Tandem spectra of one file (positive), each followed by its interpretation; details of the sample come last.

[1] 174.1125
72.081	100	C4H10N+
91.055	7	C7H7+ loss of CH9NO3
100.048	6
104.053	8
114.055	6	C5H8NO2+ loss of C3H8O
114.092	35	C6H12NO+ loss of C2H4O2
118.065	63
118.086	8	C5H12NO2+ loss of C3H4O
132.102	13	C6H14NO2+ loss of C2H2O
146.060	32
Annotation: Likely formula C8H15NO3 ([M+H]+, ion C8H16NO3+). Class: Carboxylic acids and derivatives. Retention 517 s.

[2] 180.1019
80.050	28	C5H6N+
81.071	42	C6H9+ loss of C4H5NO2
95.086	37	C7H11+ loss of C3H3NO2
101.060	43	C5H9O2+ loss of C5H5N
123.117	49
136.076	51	C8H10NO+ loss of C2H4O
136.112	30	C9H14N+ loss of CO2
140.071	29	C7H10NO2+ loss of C3H4
150.091	79	C9H12NO+ loss of CH2O
164.071	100	C9H10NO2+ loss of CH4
Annotation: Composition C10H14NO2+; not identified further. Retention 608 s.

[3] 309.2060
79.055	49	C6H7+
81.070	91	C6H9+
93.070	62	C7H9+
95.086	44	C7H11+
99.081	45	C6H11O+
117.091	100	C6H13O2+
245.069	77
262.074	71
277.096	94
291.196	75	C18H27O3+ loss of H2O
Annotation: Composition C18H29O4+; not identified further. Retention 546 s.

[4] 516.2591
70.066	39	C4H8N+
85.065	20	C5H9O+
105.070	19	C8H9+
107.086	25	C8H11+
120.081	79	C8H10N+
130.086	100	C6H12NO2+
159.117	68	C12H15+
160.120	29
187.112	17	C13H15O+
191.143	19	C13H19O+
Annotation: Composition C28H38NO8+; not identified further. Retention 624 s.

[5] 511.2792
93.070	20	C7H9+
107.086	17	C8H11+
121.102	17	C9H13+
122.060	18	C7H8NO+
139.087	36	C7H11N2O+
183.077	30	C8H11N2O3+
277.160	17	C20H21O+
457.248	26	C29H33N2O3+ loss of 3 H2O
475.259	100	C29H35N2O4+ loss of 2 H2O
493.269	73
Annotation: Likely formula C29H38N2O6 ([M+H]+, ion C29H39N2O6+). Retention 710 s.

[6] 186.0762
84.045	100	C4H6NO+
98.061	20	C5H8NO+ loss of C3H4O3
116.071	50	C5H10NO2+ loss of C3H2O2
126.055	10	C6H8NO2+ loss of C2H4O2
144.066	80	C6H10NO3+ loss of C2H2O
Annotation: Composition C8H12NO4+; not identified further. Class: Carboxylic acids and derivatives. Retention 485 s.
Structure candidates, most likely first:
- N2-Acetyl-aminoadipate, CC(=O)NC(CCCC(=O)O)C(=O)O as [M+H-H2O]+ 0.06
- methyl 1-acetyl-5-oxopyrrolidine-2-carboxylate, COC(=O)C1CCC(=O)N1C(C)=O as [M+H]+ 0.04
- something else 0.90

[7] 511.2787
93.070	19	C7H9+
105.070	23	C8H9+
107.086	23	C8H11+
121.101	22	C9H13+
139.087	37	C7H11N2O+
183.077	37	C8H11N2O3+
277.159	19	C20H21O+
457.248	19	C26H35NO6+•
475.259	100	C29H35N2O4+ loss of 2 H2O
493.269	69	C29H37N2O5+ loss of H2O
Annotation: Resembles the [M+H]+ spectrum of a known compound (CC(=O)C1C(C)CC2C1C=CC1C3CC=CC(=O)NCCC(O)c4[nH]c(O)c(c4O)C(=O)C=CC3CC12, m/z 509.2646); the precursor differs by +H2. Likely C29H38N2O6, observed as [M+H]+. Probably two more hydrogens (a reduced form); the site is not known. The formula is firmer than the structure. Retention 719 s.

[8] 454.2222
91.055	68	C7H7+
97.065	80	C6H9O+
109.065	74	C7H9O+
119.086	82	C9H11+
121.065	92	C8H9O+
123.044	69	C7H7O2+
175.112	70	C12H15O+
187.112	68	C13H15O+
206.118	100	C12H16NO2+
218.081	79	C12H12NO3+
Annotation: Composition C26H32NO6+; not identified further. This ion alone may not settle the call. Retention 673 s.

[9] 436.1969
79.055	5	C6H7+
81.071	15	C6H9+
93.070	12	C7H9+
95.086	4	C7H11+
107.086	9	C8H11+
121.029	100	C7H5O2+
135.117	17	C10H15+
153.127	23	C10H17O+
266.066	7	C12H12NO6+
Annotation: Composition C22H30NO8+; not identified further. Class: Carboxylic acids and derivatives. Retention 620 s.

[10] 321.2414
81.071	17	C6H9+
93.070	9	C7H9+
95.086	19	C7H11+
107.086	9	C8H11+
109.102	16	C8H13+
119.086	7	C9H11+
121.101	9	C9H13+
123.117	9	C9H15+
303.232	8	C20H31O2+ loss of H2O
321.241	100	C20H33O3+ precursor
Annotation: [M+H]+ of C20H32O3. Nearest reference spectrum 6-Oxocativic acid, CC1=CC(=O)C2C(C)(C)CCCC2(C)C1CCC(C)CC(=O)O; the fit is partial, so an isomer is as likely. Ambiguous: CC1=C(CCC(C)CC(=O)O)C2(C)CCCC(C)(C)C2C(=O)C1 fits too. Belongs to Prenol lipids. Retention 748 s.

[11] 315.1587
83.050	60	C5H7O+
137.096	26	C9H13O+
139.039	100	C7H7O3+
143.086	45	C11H11+
151.075	26	C9H11O2+
161.096	20	C11H13O+
167.070	24	C9H11O3+
193.086	25	C11H13O3+
297.148	41	C19H21O3+ loss of H2O
315.159	59	C19H23O4+ precursor
Annotation: Composition C19H23O4+; not identified further. Retention 642 s.

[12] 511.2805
97.077	12	C5H9N2+
122.060	20	C7H8NO+
139.087	41	C7H11N2O+
140.071	14	C7H10NO2+
164.071	14	C9H10NO2+
183.077	31	C8H11N2O3+
277.159	19	C20H21O+
457.248	30	C29H33N2O3+ loss of 3 H2O
475.259	100	C29H35N2O4+ loss of 2 H2O
493.269	75	C29H37N2O5+ loss of H2O
Annotation: Composition C29H39N2O6+; not identified further. Retention 698 s.

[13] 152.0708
79.055	5	C6H7+ loss of C2H3NO2
82.066	6	C5H8N+ loss of C3H2O2
96.045	5	C5H6NO+ loss of C3H4O
106.066	18	C7H8N+ loss of CH2O2
107.050	11	C7H7O+ loss of CH3NO
110.060	39	C6H8NO+ loss of C2H2O
124.076	8	C7H10NO+ loss of CO
134.060	19	C8H8NO+ loss of H2O
135.044	8	C8H7O2+ loss of NH3
152.071	100	C8H10NO2+ precursor
Annotation: Composition C8H10NO2+; not identified further. Retention 483 s.

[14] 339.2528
81.071	71	C6H9+
83.086	33	C6H11+
97.102	88	C7H13+
107.086	47	C8H11+
123.117	32	C9H15+
125.096	100	C8H13O+
203.128	77	C10H19O4+
275.201	42	C18H27O2+ loss of C2H8O2
307.227	73	C19H31O3+ loss of CH4O
339.252	50	C20H35O4+ precursor
Annotation: Composition C20H35O4+; not identified further. Retention 734 s.

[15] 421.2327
141.089	1	C6H14NaO2+
146.982	21	C2H5NaO4P+
177.089	1
183.042	1
203.044	3	C6H13NaO4P+
221.055	7	C6H15NaO5P+
321.144	19	C12H27NaO6P+
421.232	100	C18H39NaO7P+ precursor
Annotation: Likely formula C18H39O7P ([M+Na]+, ion C18H39NaO7P+). Class: Organic phosphoric acids and derivatives. Retention 740 s.
Structure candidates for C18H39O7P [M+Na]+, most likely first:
- Tri(butoxyethyl)phosphate, CCCCOCCOP(=O)(OCCOCCCC)OCCOCCCC 0.17
- something else 0.83

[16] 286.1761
70.066	100	C4H8N+
86.097	12	C5H12N+
116.071	12	C5H10NO2+
127.087	82	C6H11N2O+
155.082	46	C7H11N2O2+
173.092	10	C7H13N2O3+
229.155	16	C11H21N2O3+ loss of C2H3NO
286.176	10	C13H24N3O4+ precursor
Annotation: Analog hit: diprotin A | CCC(C)C(N)C(=O)N1CCCC1C(=O)NC(C(=O)O)C(C)CC | [M+H]+ | delta -56.0626 | -C4H8. Likely C13H23N3O4, observed as [M+H]+. Treat the relationship as a lead only. Retention 447 s.

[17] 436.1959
79.055	5	C6H7+
81.070	15	C6H9+
93.070	12	C7H9+
95.086	4	C7H11+
107.086	11	C8H11+
121.029	100	C7H5O2+
135.117	16	C10H15+
153.127	24	C10H17O+
266.066	6	C12H12NO6+
Annotation: Composition C22H30NO8+; not identified further. Class: Carboxylic acids and derivatives. Retention 623 s.

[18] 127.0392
81.034	44	C5H5O+ loss of CH2O2
85.051	74
109.029	100	C6H5O2+ loss of H2O
127.039	20	C6H7O3+ precursor
Annotation: Composition C6H7O3+; not identified further. Class: Phenols. Retention 421 s.

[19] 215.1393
70.066	100	C4H8N+
80.949	15
85.040	15	C3H5N2O+
86.097	36	C5H12N+
141.066	24	C6H9N2O2+ loss of C4H10O
141.102	21	C7H13N2O+ loss of C3H6O2
157.084	14
169.134	38	C9H17N2O+ loss of CH2O2
197.129	19	C10H17N2O2+ loss of H2O
215.139	38	C10H19N2O3+ precursor
Annotation: Likely formula C10H18N2O3 ([M+H]+, ion C10H19N2O3+). Retention 447 s.
Structure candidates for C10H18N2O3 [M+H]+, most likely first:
- H-Pro-Val-OH, CC(C)C(NC(=O)C1CCCN1)C(=O)O 0.04
- CC(C)CC1NC(C(C)C(=O)O)NC1=O 0.04
- CC(C)CC1NC(=O)C(C(C)O)NC1=O 0.03
- something else 0.89

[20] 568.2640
93.070	11	C7H9+
95.086	11	C7H11+
107.086	20	C8H11+
119.086	12	C9H11+
159.117	20	C12H15+
475.220	19
477.236	11	C26H34N2NaO5+ loss of C2H5NO3
507.246	89	C27H36N2NaO6+ loss of CH3NO2
524.275	18	C27H39N3NaO6+ loss of CO2
568.261	100	C28H39N3NaO8+ precursor
Annotation: Likely formula C28H39N3O8 ([M+Na]+, ion C28H39N3NaO8+). Retention 632 s.
Structure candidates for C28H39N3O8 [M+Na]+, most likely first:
- COC1C=CC=C(C)C(=O)NC2=CC(=O)C(N)=C(CC(C)CC(OC)C(O)C(C)C=C(C)C1OC(N)=O)C2=O 0.15
- something else 0.85

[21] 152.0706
88.005	13
92.050	7	C6H6N+ loss of C2H4O2
94.066	5	C6H8N+ loss of C2H2O2
97.010	7
109.053	11	C6H7NO+•
110.060	11	C6H8NO+ loss of C2H2O
120.045	38	C7H6NO+ loss of CH4O
124.076	100	C7H10NO+ loss of CO
138.055	32	C7H8NO2+ loss of CH2
152.071	31	C8H10NO2+ precursor
Annotation: Composition C8H10NO2+; not identified further. Retention 658 s.

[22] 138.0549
94.066	100	C6H8N+ loss of CO2
116.972	9
Annotation: Composition C7H8NO2+; not identified further. Retention 557 s.

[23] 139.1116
71.050	17	C4H7O+ loss of C5H8
81.034	16	C5H5O+ loss of C4H10
81.071	100	C6H9+ loss of C3H6O
83.086	20	C6H11+ loss of C3H4O
85.065	17	C5H9O+ loss of C4H6
95.086	84	C7H11+ loss of C2H4O
99.081	19	C6H11O+ loss of C3H4
116.972	22
123.081	23	C8H11O+ loss of CH4
123.117	43
Annotation: Composition C9H15O+; not identified further. Retention 658 s.

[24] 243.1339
70.066	10	C4H8N+
72.082	97	C4H10N+
84.045	74	C4H6NO+
86.097	13	C5H12N+
116.071	9	C5H10NO2+
123.081	12	C8H11O+
132.102	41	C6H14NO2+
138.091	11	C8H12NO+
183.113	100	C9H15N2O2+ loss of C2H4O2
211.107	9	C10H15N2O3+ loss of CH4O
Annotation: Composition C11H19N2O4+; not identified further. Class: Carboxylic acids and derivatives. Retention 504 s.

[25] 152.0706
82.066	48	C5H8N+ loss of C3H2O2
83.050	61	C5H7O+ loss of C3H3NO
107.049	6	C7H7O+ loss of CH3NO
107.086	13
109.102	16
110.060	100	C6H8NO+ loss of C2H2O
124.076	5	C7H10NO+ loss of CO
134.060	5	C8H8NO+ loss of H2O
135.080	7
152.070	29	C8H10NO2+ precursor
Annotation: Composition C8H10NO2+; not identified further. Retention 518 s.

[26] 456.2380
85.065	24	C5H9O+
107.086	60	C8H11+
131.086	22	C10H11+
144.093	18	C11H12+•
159.117	100	C12H15+
169.101	18	C13H13+
172.088	85	C12H12O+•
187.112	74	C13H15O+
232.133	14	C14H18NO2+
362.160	16	C19H24NO6+ loss of C7H10
Annotation: Best ion formula, uncertain: C26H34NO6+. Retention 614 s.

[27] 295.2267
81.071	8	C6H9+
93.070	6	C7H9+
95.086	9	C7H11+
105.070	8	C8H9+
107.086	7	C8H11+
109.102	7	C8H13+
123.081	6	C8H11O+
133.065	100	C9H9O+
279.229	5
282.052	55
Annotation: Composition C18H31O3+; not identified further. Retention 662 s.

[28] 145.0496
85.029	51	C4H5O2+ loss of C2H4O2
97.008	11
99.045	100	C5H7O2+ loss of CH2O2
113.024	11	C5H5O3+ loss of CH4O
121.966	22
122.019	69
127.039	76	C6H7O3+ loss of H2O
131.034	11	C5H7O4+ loss of CH2
139.073	11
145.050	28	C6H9O4+ precursor
Annotation: Composition C6H9O4+; not identified further. Retention 466 s.

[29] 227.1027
70.066	49	C4H8N+
84.045	71	C4H6NO+
86.097	20	C5H12N+
116.071	100	C5H10NO2+
125.071	25	C6H9N2O+
181.097	13	C9H13N2O2+ loss of CH2O2
181.120	15
195.077	32	C9H11N2O3+ loss of CH4O
209.092	10	C10H13N2O3+ loss of H2O
227.103	30	C10H15N2O4+ precursor
Annotation: Composition C10H15N2O4+; not identified further. Class: Carboxylic acids and derivatives. Retention 446 s.

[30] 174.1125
72.081	13	C4H10N+
86.061	100	C4H8NO+ loss of C4H8O2
90.056	16	C3H8NO2+ loss of C5H8O
100.076	15	C5H10NO+ loss of C3H6O2
101.060	28	C5H9O2+ loss of C3H7NO
114.055	14	C5H8NO2+ loss of C3H8O
114.092	27	C6H12NO+ loss of C2H4O2
114.128	77
146.060	95
163.076	15
Annotation: Likely formula C8H15NO3 ([M+H]+, ion C8H16NO3+). Class: Carboxylic acids and derivatives. Retention 489 s.

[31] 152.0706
79.055	6	C6H7+ loss of C2H3NO2
80.050	5	C5H6N+ loss of C3H4O2
93.058	30	C6H7N+•
96.045	8	C5H6NO+ loss of C3H4O
106.066	12	C7H8N+ loss of CH2O2
108.045	25	C6H6NO+ loss of C2H4O
110.060	7	C6H8NO+ loss of C2H2O
120.045	7	C7H6NO+ loss of CH4O
134.060	9	C8H8NO+ loss of H2O
152.071	100	C8H10NO2+ precursor
Annotation: Composition C8H10NO2+; not identified further. Possibly formed in the source. Retention 553 s.

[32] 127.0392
81.034	5	C5H5O+ loss of CH2O2
85.051	4
109.029	11	C6H5O2+ loss of H2O
127.039	100	C6H7O3+ precursor
Annotation: Composition C6H7O3+; not identified further. Class: Phenols. Possibly formed in the source. Retention 445 s.

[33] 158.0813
84.045	30	C4H6NO+ loss of C3H6O2
97.008	14
98.061	100	C5H8NO+ loss of C2H4O2
112.040	66	C5H6NO2+ loss of C2H6O
116.035	52	C4H6NO3+ loss of C3H6
116.071	98	C5H10NO2+ loss of C2H2O
125.003	23
126.055	13	C6H8NO2+ loss of CH4O
130.065	13
158.081	37	C7H12NO3+ precursor
Annotation: Composition C7H12NO3+; not identified further. Retention 422 s.

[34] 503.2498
70.066	22	C4H8N+
84.045	5	C4H6NO+
86.097	11	C5H12N+
89.060	6
91.055	5	C7H7+
119.049	7	C8H7O+
136.076	100	C8H10NO+
181.097	12	C9H13N2O2+
209.092	7	C10H13N2O3+
295.165	23	C15H23N2O4+
Annotation: Likely formula C25H34N4O7 ([M+H]+, ion C25H35N4O7+). Class: Polypeptides. Retention 538 s.

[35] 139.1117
71.050	19	C4H7O+ loss of C5H8
79.055	16	C6H7+ loss of C3H8O
81.071	94	C6H9+ loss of C3H6O
83.086	21	C6H11+ loss of C3H4O
95.050	32	C6H7O+ loss of C3H8
95.086	100	C7H11+ loss of C2H4O
99.081	21	C6H11O+ loss of C3H4
116.972	39
123.081	22	C8H11O+ loss of CH4
123.117	29
Annotation: Composition C9H15O+; not identified further. Retention 736 s.

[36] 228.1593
100.040	60	C4H6NO2+
107.086	45	C8H11+
109.102	40	C8H13+
114.092	62	C6H12NO+
123.117	56	C9H15+
147.117	63	C11H15+ loss of CH7NO3
164.143	36	C11H18N+ loss of CH2O2 + H2O
165.127	89	C11H17O+ loss of CH5NO2
182.154	100	C11H20NO+ loss of CH2O2
193.122	55	C12H17O2+ loss of H2O + NH3
Annotation: Composition C12H22NO3+; not identified further. Retention 569 s.

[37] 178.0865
91.055	6	C7H7+ loss of C3H5NO2
115.054	5	C9H7+ loss of CH5NO2
118.065	9	C8H8N+ loss of C2H4O2
119.049	5	C8H7O+ loss of C2H5NO
132.045	23	C8H6NO+ loss of C2H6O
132.081	42	C9H10N+ loss of CH2O2
136.076	23	C8H10NO+ loss of C2H2O
142.065	9	C10H8N+ loss of 2 H2O
160.076	100	C10H10NO+ loss of H2O
178.086	15	C10H12NO2+ precursor
Annotation: Likely formula C10H11NO2 ([M+H]+, ion C10H12NO2+). Retention 502 s.
Structure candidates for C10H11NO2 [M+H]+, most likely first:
- 3-(2-hydroxyethyl)-1,3-dihydroindol-2-one, O=C1Nc2ccccc2C1CCO 0.09
- 3-hydroxy-1,3,4,5-tetrahydro-1-benzazepin-2-one, O=C1Nc2ccccc2CCC1O 0.08
- 3a-Hydroxyfuroindoline, OC12CCOC1Nc1ccccc12 0.04
- CC1c2ccccc2NC(=O)C1O (in silico) 0.03
- something else 0.76

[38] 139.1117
79.055	18	C6H7+ loss of C3H8O
81.071	100	C6H9+ loss of C3H6O
83.086	17	C6H11+ loss of C3H4O
95.050	11	C6H7O+ loss of C3H8
95.086	54	C7H11+ loss of C2H4O
99.081	14	C6H11O+ loss of C3H4
116.972	17
123.044	11
123.081	12	C8H11O+ loss of CH4
123.117	18
Annotation: Composition C9H15O+; not identified further. Retention 701 s.

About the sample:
Organism listed for the study: Streptomyces
Instrument: Q Exactive
Extract: methanol
Project: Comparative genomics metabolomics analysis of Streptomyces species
Keywords: Clavulanic acid, Streptomyces, Microbial metabolomics
